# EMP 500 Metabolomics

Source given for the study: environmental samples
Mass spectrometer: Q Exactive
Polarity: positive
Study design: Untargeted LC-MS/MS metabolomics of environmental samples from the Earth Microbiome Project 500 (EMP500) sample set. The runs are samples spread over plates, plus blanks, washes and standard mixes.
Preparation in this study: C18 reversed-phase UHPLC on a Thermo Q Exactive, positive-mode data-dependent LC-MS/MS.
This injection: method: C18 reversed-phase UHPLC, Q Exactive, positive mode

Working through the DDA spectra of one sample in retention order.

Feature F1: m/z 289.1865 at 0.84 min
{"peaks": {"60.0560": 9, "69.0702": [3, "C5H9+"], "70.0654": [26, "C4H8N+"], "72.0810": [8, "C4H10N+"], "84.0443": [3, "C4H6NO+"], "84.0809": [11, "C5H10N+"], "86.0965": [7, "C5H12N+"], "87.0265": 5, "112.0756": [3, "C6H10NO+ (loss of C6H15N3O3)"], "112.0869": [8, "C5H10N3+ (loss of C7H15NO4)"], "113.0711": [5, "C5H9N2O+ (loss of C7H16N2O3)"], "114.0552": [3, "C5H8NO2+ (loss of C7H17N3O2)"], "115.0212": 34, "115.0864": [11, "C5H11N2O+ (loss of C7H14N2O3)"], "116.0705": [26, "C5H10NO2+ (loss of C7H15N3O2)"], "129.1021": [7, "C6H13N2O+ (loss of C6H12N2O3)"], "130.0863": [3, "C6H12NO2+ (loss of C6H13N3O2)"], "130.0975": [5, "C5H12N3O+ (loss of C7H13NO3)"], "131.0814": [6, "C5H11N2O2+ (loss of C7H14N2O2)"], "132.1015": [4, "C6H14NO2+ (loss of C6H11N3O2)"], "158.0925": [22, "C6H12N3O2+ (loss of C6H13NO2)"], "159.0766": [5, "C6H11N2O3+ (loss of C6H14N2O)"], "175.1189": [63, "C6H15N4O2+ (loss of C6H10O2)"], "229.1546": [6, "C11H21N2O3+ (loss of CH4N2O)"], "230.0841": 3, "230.1387": [15, "C11H20NO4+ (loss of CH5N3)"], "272.1071": 3, "289.1862": [100, "precursor"]}}
-> Ion C12H25N4O4+, likely [M+H]+ of C12H24N4O4; structure open.

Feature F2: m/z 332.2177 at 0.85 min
{"peaks": {"69.0701": 4, "70.0654": [9, "C4H8N+"], "72.0810": [33, "C4H10N+"], "84.0445": [8, "C4H6NO+"], "84.0808": [27, "C5H10N+"], "86.0965": [100, "C5H12N+"], "87.0999": 3, "89.0710": [9, "C3H9N2O+"], "102.0547": [5, "C4H8NO2+"], "112.0757": [7, "C6H10NO+"], "129.1022": [38, "C6H13N2O+"], "130.0498": [11, "C5H8NO3+"], "130.0863": [29, "C6H12NO2+"], "132.1020": [5, "C6H14NO2+"], "147.0764": [12, "C5H11N2O3+ (loss of C10H19NO2)"], "147.1128": [32, "C6H15N2O2+ (loss of C9H15NO3)"], "155.0809": [4, "C7H11N2O2+ (loss of C8H19NO3)"], "158.1176": [40, "C8H16NO2+ (loss of C7H14N2O3)"], "183.0768": 5, "185.1648": [35, "C10H21N2O+ (loss of C5H9NO4)"], "199.1804": [16, "C11H23N2O+ (loss of C4H7NO4)"], "200.1034": [7, "C8H14N3O3+ (loss of C7H16O2)"], "201.1238": 4, "213.1597": [13, "C11H21N2O2+ (loss of C4H9NO3)"], "225.1593": [4, "C12H21N2O2+ (loss of C3H9NO3)"], "227.1758": 3, "314.2094": 5, "332.2182": [32, "precursor"]}}
-> Ion C15H30N3O5+, likely [M+H]+ of C15H29N3O5; structure open.

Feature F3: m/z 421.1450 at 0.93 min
{"peaks": {"84.0445": [95, "C4H6NO+"], "85.0284": [25, "C4H5O2+"], "95.0126": [4, "C5H3O2+"], "99.0440": 4, "102.0550": [100, "C4H8NO2+"], "116.0704": 3, "117.0546": [13, "C5H9O3+"], "127.0389": [12, "C6H7O3+"], "130.0499": [76, "C5H8NO3+"], "144.0655": [9, "C6H10NO3+"], "145.0494": 3, "148.0604": [97, "C5H10NO4+"], "162.0760": [5, "C6H12NO4+"], "168.0655": [50, "C8H10NO3+"], "178.0498": 3, "188.0710": [5, "C11H10NO2+"], "196.0604": [68, "C9H10NO4+"], "214.0710": [68, "C9H12NO5+"], "228.0868": [14, "C10H14NO5+ (loss of C6H11NO6)"], "241.0818": [16, "C10H13N2O5+ (loss of C6H12O6)"], "242.0657": [38, "C10H12NO6+ (loss of C6H13NO5)"], "246.0970": [66, "C10H16NO6+ (loss of C6H9NO5)"], "256.0812": [17, "C11H14NO6+ (loss of C5H11NO5)"], "259.0922": [5, "C10H15N2O6+ (loss of C6H10O5)"], "274.0918": [25, "C11H16NO7+ (loss of C5H9NO4)"], "307.0923": [4, "C14H15N2O6+ (loss of C2H10O5)"], "353.0976": [8, "C15H17N2O8+ (loss of CH8O3)"], "403.1339": [5, "C16H23N2O10+ (loss of H2O)"]}}
-> Ion C16H25N2O11+, likely [M+H]+ of C16H24N2O11; structure open.

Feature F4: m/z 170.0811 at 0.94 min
{"peaks": {"55.0183": [13, "C3H3O+ (loss of C5H9NO2)"], "70.0654": [94, "C4H8N+ (loss of C4H4O3)"], "110.0599": 2, "116.0706": [13, "C5H10NO2+ (loss of C3H2O)"], "124.0757": [100, "C7H10NO+ (loss of CH2O2)"], "125.0790": 4, "128.0706": 2, "152.0706": [4, "C8H10NO2+ (loss of H2O)"], "170.0813": [8, "precursor"]}}
-> The ion is C8H12NO3+.

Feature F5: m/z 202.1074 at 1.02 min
{"peaks": {"55.0547": [26, "C4H7+ (loss of C5H9NO4)"], "56.0500": [29, "C3H6N+ (loss of C6H10O4)"], "57.0703": 6, "69.0701": 4, "70.0655": 5, "71.0495": 5, "72.0811": 3, "74.0603": [48, "C3H8NO+ (loss of C6H8O3)"], "83.0493": [15, "C5H7O+ (loss of C4H9NO3)"], "84.0444": 4, "84.0809": 6, "85.0649": 3, "86.0966": 11, "90.0551": 5, "100.0757": 5, "102.0550": [72, "C4H8NO2+ (loss of C5H8O2)"], "102.0915": 3, "116.0707": 3, "120.0656": [100, "C4H10NO3+ (loss of C5H6O)"], "126.0914": 4, "128.0707": 6, "138.0916": [6, "C8H12NO+ (loss of CH2O2 + H2O)"], "142.0863": 5, "152.0705": 5, "156.1021": [16, "C8H14NO2+ (loss of CH2O2)"], "184.0970": [11, "C9H14NO3+ (loss of H2O)"], "187.0405": 4, "202.1062": [7, "precursor"]}}
-> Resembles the [M+H]+ spectrum of hexanoylhomoserine (CCCCCC(=O)NC(CCO)C(=O)O, m/z 218.1387); the precursor differs by -CH4. Ion C9H16NO4+, neutral C9H15NO4. The formula is firmer than the structure.

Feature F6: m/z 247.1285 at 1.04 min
{"peaks": {"55.0547": [7, "C4H7+ (loss of C6H12N2O5)"], "69.0701": [12, "C5H9+ (loss of C5H10N2O5)"], "70.0655": [20, "C4H8N+ (loss of C6H11NO5)"], "72.0811": [47, "C4H10N+ (loss of C6H9NO5)"], "74.0239": [21, "C2H4NO2+ (loss of C8H15NO3)"], "83.0494": [14, "C5H7O+ (loss of C5H12N2O4)"], "84.0445": [25, "C4H6NO+ (loss of C6H13NO4)"], "84.0809": [59, "C5H10N+ (loss of C5H9NO5)"], "85.0650": [10, "C5H9O+ (loss of C5H10N2O4)"], "86.0965": [17, "C5H12N+ (loss of C5H7NO5)"], "87.0554": [33, "C3H7N2O+ (loss of C7H12O4)"], "88.0394": [100, "C3H6NO2+ (loss of C7H13NO3)"], "102.0550": [23, "C4H8NO2+ (loss of C6H11NO3)"], "110.0712": 12, "115.0503": [8, "C4H7N2O2+ (loss of C6H12O3)"], "116.0343": [44, "C4H6NO3+ (loss of C6H13NO2)"], "116.0707": [21, "C5H10NO2+ (loss of C5H9NO3)"], "118.0865": [11, "C5H12NO2+ (loss of C5H7NO3)"], "129.1023": [8, "C6H13N2O+ (loss of C4H6O4)"], "130.0499": [67, "C5H8NO3+ (loss of C5H11NO2)"], "130.0865": [17, "C6H12NO2+ (loss of C4H7NO3)"], "133.0608": [45, "C4H9N2O3+ (loss of C6H10O2)"], "136.0756": [8, "C8H10NO+ (loss of C2H9NO4)"], "148.0605": [24, "C5H10NO4+ (loss of C5H9NO)"], "184.0968": [25, "C9H14NO3+ (loss of CH5NO2)"], "200.0921": [10, "C9H14NO4+ (loss of CH5NO)"], "202.1073": [17, "C9H16NO4+ (loss of CH3NO)"], "230.1024": [54, "C10H16NO5+ (loss of NH3)"]}}
-> Ion C10H19N2O5+, likely [M+H]+ of C10H18N2O5; structure open.

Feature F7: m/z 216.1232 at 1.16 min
{"peaks": {"55.0547": [13, "C4H7+ (loss of C6H11NO4)"], "57.0339": 3, "70.0655": [32, "C4H8N+ (loss of C6H10O4)"], "73.0651": 4, "83.0493": [100, "C5H7O+ (loss of C5H11NO3)"], "84.0809": 2, "86.0965": [6, "C5H12N+ (loss of C5H6O4)"], "101.0597": [12, "C5H9O2+ (loss of C5H9NO2)"], "114.0550": [22, "C5H8NO2+ (loss of C5H10O2)"], "116.0706": [79, "C5H10NO2+ (loss of C5H8O2)"], "127.0992": 4, "152.1072": [4, "C9H14NO+ (loss of CH2O2 + H2O)"], "156.0658": 2, "170.1178": [4, "C9H16NO2+ (loss of CH2O2)"], "198.1127": [12, "C10H16NO3+ (loss of H2O)"], "216.1232": [21, "precursor"]}}
-> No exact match. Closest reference: 3-hydroxypentanoyl leucine, CCC(O)CC(=O)NC(CC(C)C)C(=O)O ([M+H]+ 232.1543), shifted by -16.0313 (-CH4). Formula C10H17NO4, [M+H]+. The link is tentative.

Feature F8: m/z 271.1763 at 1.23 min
{"peaks": {"60.0561": 5, "69.0702": [13, "C5H9+"], "70.0654": [19, "C4H8N+"], "71.0494": [1, "C4H7O+"], "72.0811": [4, "C4H10N+ (loss of C8H13N3O3)"], "97.0648": [4, "C6H9O+ (loss of C6H14N4O2)"], "97.0757": [1, "C5H9N2+ (loss of C7H14N2O3)"], "112.0869": [9, "C5H10N3+ (loss of C7H13NO3)"], "113.0709": [5, "C5H9N2O+ (loss of C7H14N2O2)"], "114.0913": [4, "C6H12NO+ (loss of C6H11N3O2)"], "114.1025": [4, "C5H12N3+ (loss of C7H11NO3)"], "115.0866": [13, "C5H11N2O+ (loss of C7H12N2O2)"], "116.0706": [12, "C5H10NO2+ (loss of C7H13N3O)"], "130.0975": [3, "C5H12N3O+ (loss of C7H11NO2)"], "138.0664": [1, "C6H8N3O+ (loss of C6H15NO2)"], "157.1086": [2, "C6H13N4O+ (loss of C6H10O2)"], "158.0925": [28, "C6H12N3O2+ (loss of C6H11NO)"], "159.0771": [1, "C6H11N2O3+ (loss of C6H12N2)"], "168.1384": [3, "C10H18NO+ (loss of C2H5N3O2)"], "175.1190": [19, "C6H15N4O2+ (loss of C6H8O)"], "184.0718": [8, "C7H10N3O3+ (loss of C5H13N)"], "193.1337": [3, "C11H17N2O+ (loss of CH6N2O2)"], "211.1442": [13, "C11H19N2O2+ (loss of CH4N2O)"], "212.1282": [25, "C11H18NO3+ (loss of CH5N3)"], "213.1317": 1, "253.1658": [3, "C12H21N4O2+ (loss of H2O)"], "254.1497": [17, "C12H20N3O3+ (loss of NH3)"], "271.1762": [100, "precursor"]}}
-> The ion is C12H23N4O3+.
